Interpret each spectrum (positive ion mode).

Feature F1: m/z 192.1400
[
192.1385,100 precursor
119.0494,55 C8H7O+ (C4H11N lost)
119.9938,11
100.0759,4 C5H10NO+ (C7H8 lost)
115.0585,3
114.0552,3
147.0475,3
146.0601,2
174.0911,2
146.0963,2 C10H12N+ (C2H6O lost)
]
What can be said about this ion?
Composition C12H18NO+; not identified further. Likely class: Benzene and substituted derivatives. Eluted at 70 s.

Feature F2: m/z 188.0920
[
128.0708,100 C6H10NO2+ (C2H4O2 lost)
146.0814,62 C6H12NO3+ (C2H2O lost)
114.0552,34 C5H8NO2+ (C3H6O2 lost)
156.0658,33 C7H10NO3+ (CH4O lost)
132.0116,29
84.0447,22 C4H6NO+
111.0442,19 C6H7O2+ (C2H7NO2 lost)
188.0938,18 precursor
86.0602,16 C4H8NO+
96.0445,16 C5H6NO+ (C3H8O3 lost)
]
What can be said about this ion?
Composition C8H14NO4+; not identified further. Likely class: Organooxygen compounds. Eluted at 81 s.

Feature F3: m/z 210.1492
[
210.1491,100 precursor
107.0857,14 C8H11+
151.0756,11 C9H11O2+ (C3H9N lost)
143.0342,6
87.0443,6 C4H7O2+
105.0700,6 C8H9+
79.0545,5 C6H7+
164.0707,3
91.0543,2 C7H7+
85.0286,2 C4H5O2+
]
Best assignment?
Composition C12H20NO2+; not identified further. Eluted at 82 s.

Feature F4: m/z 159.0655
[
159.0656,100 precursor
99.0442,45 C5H7O2+ (C2H4O2 lost)
128.9510,34
85.0286,22 C4H5O2+ (C3H6O2 lost)
117.0547,21 C5H9O3+ (C2H2O lost)
135.9456,21
146.9615,18
97.0286,17 C5H5O2+ (C2H6O2 lost)
127.0392,15 C6H7O3+ (CH4O lost)
113.0599,15 C6H9O2+ (CH2O2 lost)
]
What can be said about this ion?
Composition C7H11O4+; not identified further. Possibly formed in the source. Eluted at 78 s.

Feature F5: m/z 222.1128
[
107.0493,100 C7H7O+
116.0708,86 C5H10NO2+
222.1137,22 precursor
155.0342,4
194.0453,3
109.0650,3
133.0319,2
176.1093,2
86.0603,1
176.0703,1
]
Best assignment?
Likely formula C12H15NO3 ([M+H]+, ion C12H16NO3+). Likely class: Carboxylic acids and derivatives. Eluted at 79 s.

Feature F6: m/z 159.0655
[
159.0659,100 precursor
99.0443,65 C5H7O2+ (C2H4O2 lost)
128.9510,31
127.0394,19 C6H7O3+ (CH4O lost)
135.9457,18
146.9616,17
117.0549,16 C5H9O3+ (C2H2O lost)
97.0286,15 C5H5O2+ (C2H6O2 lost)
113.0597,15 C6H9O2+ (CH2O2 lost)
85.0287,15 C4H5O2+ (C3H6O2 lost)
]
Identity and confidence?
Composition C7H11O4+; not identified further. Possibly formed in the source. Eluted at 84 s.

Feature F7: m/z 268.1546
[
268.1550,100 precursor
162.0765,28 C6H12NO4+
107.0494,26 C7H7O+
152.0571,26
116.0709,11 C5H10NO2+
130.0502,9 C5H8NO3+
84.0446,6 C4H6NO+
117.0548,5 C5H9O3+
250.1075,4
145.0499,3 C6H9O4+
]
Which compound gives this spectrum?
Composition C14H22NO4+; not identified further. Eluted at 104 s.

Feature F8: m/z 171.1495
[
171.1495,100 precursor
89.0712,67 C3H9N2O+ (C6H10 lost)
125.0236,13
83.0858,12 C6H11+ (C3H8N2O lost)
139.0029,8
129.1025,8 C6H13N2O+ (C3H6 lost)
125.0976,7
124.0944,6
111.0443,6
111.0079,5
]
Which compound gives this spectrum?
Likely formula C9H18N2O ([M+H]+, ion C9H19N2O+). Eluted at 94 s.

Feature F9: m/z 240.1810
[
195.1232,100 C8H19O5+ (C2H7N lost)
89.0599,45 C4H9O2+
133.0862,28
194.1072,6
177.1126,6 C8H17O4+ (C2H9NO lost)
151.0969,5 C6H15O4+ (C4H11NO lost)
107.0704,4 C4H11O3+
155.0342,3
148.1032,2
99.0442,2
]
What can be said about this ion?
Likely formula C10H22O5 ([M+NH4]+, ion C10H26NO5+). Likely class: Organooxygen compounds. Eluted at 95 s.
Candidates for C10H22O5 [M+NH4]+, with the chance of each: 0.43 3,6,9,12-Tetraoxatetradecan-1-ol, CCOCCOCCOCCOCCO | 0.57 other

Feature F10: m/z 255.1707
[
255.1706,100 precursor
240.1473,59 C12H20N2O3+•
195.1132,39 C10H15N2O2+ (C3H8O lost)
210.1367,8 C11H18N2O2+•
196.1208,6 C10H16N2O2+•
211.1442,5 C11H19N2O2+ (C2H4O lost)
107.0493,4 C7H7O+
114.0677,2
166.0864,2
193.1341,2
]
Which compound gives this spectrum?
Tentative composition C13H23N2O3+. Eluted at 102 s.

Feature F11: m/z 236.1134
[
130.0865,100
107.0494,86 C7H7O+
159.0656,71 C7H11O4+ (C2H7NO2 lost)
84.0810,11
86.0603,5
105.0700,3
218.1197,3
117.0549,2
121.0767,2
190.0866,2
]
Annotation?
Composition C9H18NO6+; not identified further. Eluted at 105 s.

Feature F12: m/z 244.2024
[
244.2023,100 precursor
227.1759,44 C12H23N2O2+ (NH3 lost)
114.0916,43 C6H12NO+
100.1122,41 C6H14N+
131.1181,20 C6H15N2O+
209.1654,16 C12H21N2O+ (H2O + NH3 lost)
84.0809,6 C5H10N+
96.0808,4 C6H10N+
128.0708,4 C6H10NO2+
145.0498,3
]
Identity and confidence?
Composition C12H26N3O2+; not identified further. Eluted at 70 s.

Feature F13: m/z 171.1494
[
171.1493,100 precursor
89.0711,55 C3H9N2O+ (C6H10 lost)
154.1229,20 C9H16NO+ (NH3 lost)
83.0857,10 C6H11+ (C3H8N2O lost)
139.0028,6
125.0235,5
111.0442,5
112.0759,4 C6H10NO+ (C3H9N lost)
111.0079,4
157.0133,3
]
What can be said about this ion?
Likely formula C9H18N2O ([M+H]+, ion C9H19N2O+). Eluted at 75 s.
Candidates for C9H18N2O [M+H]+, with the chance of each: 0.04 2-amino-N-cyclohexylpropanamide, CC(N)C(=O)NC1CCCCC1 | 0.04 3-amino-N-cyclohexylpropanamide, NCCC(=O)NC1CCCCC1 | 0.04 3-(cyclohexylamino)propanamide, NC(=O)CCNC1CCCCC1 | 0.88 other

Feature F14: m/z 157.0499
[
125.0236,100 C6H5O3+ (CH4O lost)
95.0129,47 C5H3O2+ (C2H6O2 lost)
127.0392,41 C6H7O3+ (CH2O lost)
157.0500,31 precursor
97.0286,7 C5H5O2+ (C2H4O2 lost)
81.0338,6 C5H5O+ (C2H4O3 lost)
87.0443,4 C4H7O2+ (C3H2O2 lost)
139.0394,2
83.0493,2
111.0443,2
]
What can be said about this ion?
Composition C7H9O4+; not identified further. Eluted at 103 s.

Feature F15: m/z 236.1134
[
159.0656,100 C7H11O4+ (C2H7NO2 lost)
130.0865,95
107.0494,85 C7H7O+
84.0811,13
218.1195,5
88.0759,4
190.9560,4
146.0809,4
86.0604,3
190.0868,3
]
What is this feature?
Composition C9H18NO6+; not identified further. Eluted at 93 s.

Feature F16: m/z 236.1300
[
130.0865,100 C6H12NO2+
107.0493,88 C7H7O+
236.1281,75 precursor
159.0655,62
84.0810,12 C5H10N+
86.0602,5 C4H8NO+
218.1191,3
105.0701,3
117.0546,3
121.0762,2
]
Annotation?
Likely formula C13H17NO3 ([M+H]+, ion C13H18NO3+). Eluted at 105 s.

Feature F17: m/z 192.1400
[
192.1386,100 precursor
119.0494,43 C8H7O+ (C4H11N lost)
127.0392,23
107.0492,5 C7H7O+ (C5H11N lost)
157.0499,5
175.0607,4
103.0391,3
100.0758,3 C5H10NO+ (C7H8 lost)
95.0129,3
146.0968,3 C10H12N+ (C2H6O lost)
]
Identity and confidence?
Composition C12H18NO+; not identified further. Likely class: Benzene and substituted derivatives. Eluted at 100 s.

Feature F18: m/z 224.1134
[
127.0392,100 C6H7O3+ (C2H11NO3 lost)
175.0605,58 C7H11O5+ (CH7NO lost)
157.0499,26 C7H9O4+ (CH9NO2 lost)
103.0391,16 C4H7O3+
95.0129,7 C5H3O2+
107.0493,7 C7H7O+
118.0864,4
125.0235,4
97.0286,3
113.0235,2
]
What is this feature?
Likely formula C8H14O6 ([M+NH4]+, ion C8H18NO6+). Eluted at 102 s.

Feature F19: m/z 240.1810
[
195.1231,100 C8H19O5+ (C2H7N lost)
89.0599,50 C4H9O2+
133.0862,29
99.0443,10 C5H7O2+
177.1129,6 C8H17O4+ (C2H9NO lost)
155.0339,6
159.0656,5
151.0968,5 C6H15O4+ (C4H11NO lost)
217.0292,5
222.1491,5
]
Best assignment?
Likely formula C10H22O5 ([M+NH4]+, ion C10H26NO5+). Eluted at 88 s.
Candidates for C10H22O5 [M+NH4]+, with the chance of each: 0.43 3,6,9,12-Tetraoxatetradecan-1-ol, CCOCCOCCOCCOCCO | 0.57 other

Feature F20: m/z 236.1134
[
130.0865,100
107.0493,87 C7H7O+
159.0656,70 C7H11O4+ (C2H7NO2 lost)
84.0811,12
121.0762,3
117.0548,2
86.0605,2
218.1184,2
190.0860,2
176.1073,2
]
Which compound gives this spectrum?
Composition C9H18NO6+; not identified further. Eluted at 99 s.

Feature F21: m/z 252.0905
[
188.0378,100 C7H10NO3S+ (C2H8O2 lost)
132.0116,76 C4H6NO2S+
115.0213,14 C5H7OS+
131.0162,14 C5H7O2S+
88.0394,13 C3H6NO2+
163.0423,13 C6H11O3S+ (C3H7NO2 lost)
98.9900,11 C4H3OS+
101.0599,10 C5H9O2+
220.0647,9 C8H14NO4S+ (CH4O lost)
99.0442,9 C5H7O2+
]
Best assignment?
Likely formula C9H17NO5S ([M+H]+, ion C9H18NO5S+). Eluted at 77 s.

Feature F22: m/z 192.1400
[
192.1386,100 precursor
119.0494,39 C8H7O+ (C4H11N lost)
127.0392,29
157.0500,6
175.0605,4
107.0493,4 C7H7O+ (C5H11N lost)
95.0129,4
103.0391,4
133.0650,3 C9H9O+ (C3H9N lost)
100.0759,3 C5H10NO+ (C7H8 lost)
]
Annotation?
Composition C12H18NO+; not identified further. Likely class: Benzene and substituted derivatives. Eluted at 106 s.

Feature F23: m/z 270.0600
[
224.0559,100 C10H10NO5+ (CH2O2 lost)
180.0658,22 C9H10NO3+ (C2H2O4 lost)
126.0915,16
102.9673,13
270.0615,7 precursor
124.0396,7 C6H6NO2+
116.0709,6
114.0552,6 C5H8NO2+
155.0340,5 C7H7O4+
180.9990,5
]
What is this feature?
Likely formula C11H11NO7 ([M+H]+, ion C11H12NO7+). Eluted at 83 s.

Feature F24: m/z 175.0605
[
127.0392,100 C6H7O3+ (CH4O2 lost)
95.0129,56 C5H3O2+ (C2H8O3 lost)
97.0286,10 C5H5O2+ (C2H6O3 lost)
87.0443,9 C4H7O2+ (C3H4O3 lost)
103.0392,8 C4H7O3+ (C3H4O2 lost)
125.0236,7 C6H5O3+ (CH6O2 lost)
85.0287,7 C4H5O2+ (C3H6O3 lost)
113.0235,7 C5H5O3+ (C2H6O2 lost)
158.0604,6
115.0392,4
]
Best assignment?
Composition C7H11O5+; not identified further. Eluted at 95 s.

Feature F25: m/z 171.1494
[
171.1495,100 precursor
89.0712,54 C3H9N2O+ (C6H10 lost)
154.1230,35 C9H16NO+ (NH3 lost)
124.0945,14
125.0977,12
83.0858,10 C6H11+ (C3H8N2O lost)
139.0028,7
125.0236,6
112.0759,5 C6H10NO+ (C3H9N lost)
111.0444,4
]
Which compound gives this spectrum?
Likely formula C9H18N2O ([M+H]+, ion C9H19N2O+). Eluted at 81 s.

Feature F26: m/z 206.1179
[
206.1178,100 precursor
160.0759,10 C10H10NO+ (C2H6O lost)
146.0606,3 C9H8NO+ (C3H8O lost)
160.1119,3 C11H14N+ (CH2O2 lost)
147.0474,2
118.0863,2 C5H12NO2+ (C7H4 lost)
188.1073,2 C12H14NO+ (H2O lost)
174.1128,1
107.0493,1 C7H7O+ (C5H9NO lost)
116.0531,1
]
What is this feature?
Composition C12H16NO2+; not identified further. Eluted at 78 s.

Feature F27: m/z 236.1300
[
130.0865,100 C6H12NO2+
107.0493,90 C7H7O+
236.1282,67 precursor
159.0655,63
84.0810,12 C5H10N+
86.0603,4
218.1190,3
117.0549,3
121.0763,2
190.0859,2
]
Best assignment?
Likely formula C13H17NO3 ([M+H]+, ion C13H18NO3+). Eluted at 99 s.

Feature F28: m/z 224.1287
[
107.0494,100 C7H7O+
118.0864,58 C5H12NO2+
127.0392,16 C6H7O3+ (C6H11N lost)
224.1311,8
175.0604,8
157.0500,5
178.0854,5
132.0810,2
103.0392,2
200.9863,1
]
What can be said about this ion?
Composition C12H18NO3+; not identified further. Eluted at 91 s.

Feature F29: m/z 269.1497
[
269.1501,100 precursor
192.0657,19 C10H10NO3+ (C3H11NO lost)
251.1397,17 C13H19N2O3+ (H2O lost)
150.0188,11
210.0759,8 C10H12NO4+ (C3H9N lost)
156.0289,3 C6H6NO4+
147.0442,2 C9H7O2+
84.0807,2 C5H10N+
223.1101,2
107.0489,2 C7H7O+
]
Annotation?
Best formula C13H20N2O4 as [M+H]+; not identified further. Eluted at 75 s.

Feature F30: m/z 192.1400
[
192.1386,100 precursor
119.0494,46 C8H7O+ (C4H11N lost)
127.0392,21
107.0494,5 C7H7O+ (C5H11N lost)
157.0500,5
175.0607,4
146.0603,4
160.0872,3
103.0391,3
95.0129,3
]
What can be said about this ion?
Composition C12H18NO+; not identified further. Likely class: Benzene and substituted derivatives. Eluted at 89 s.

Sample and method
Source given for the study: environmental samples
MS platform: Q Exactive
Study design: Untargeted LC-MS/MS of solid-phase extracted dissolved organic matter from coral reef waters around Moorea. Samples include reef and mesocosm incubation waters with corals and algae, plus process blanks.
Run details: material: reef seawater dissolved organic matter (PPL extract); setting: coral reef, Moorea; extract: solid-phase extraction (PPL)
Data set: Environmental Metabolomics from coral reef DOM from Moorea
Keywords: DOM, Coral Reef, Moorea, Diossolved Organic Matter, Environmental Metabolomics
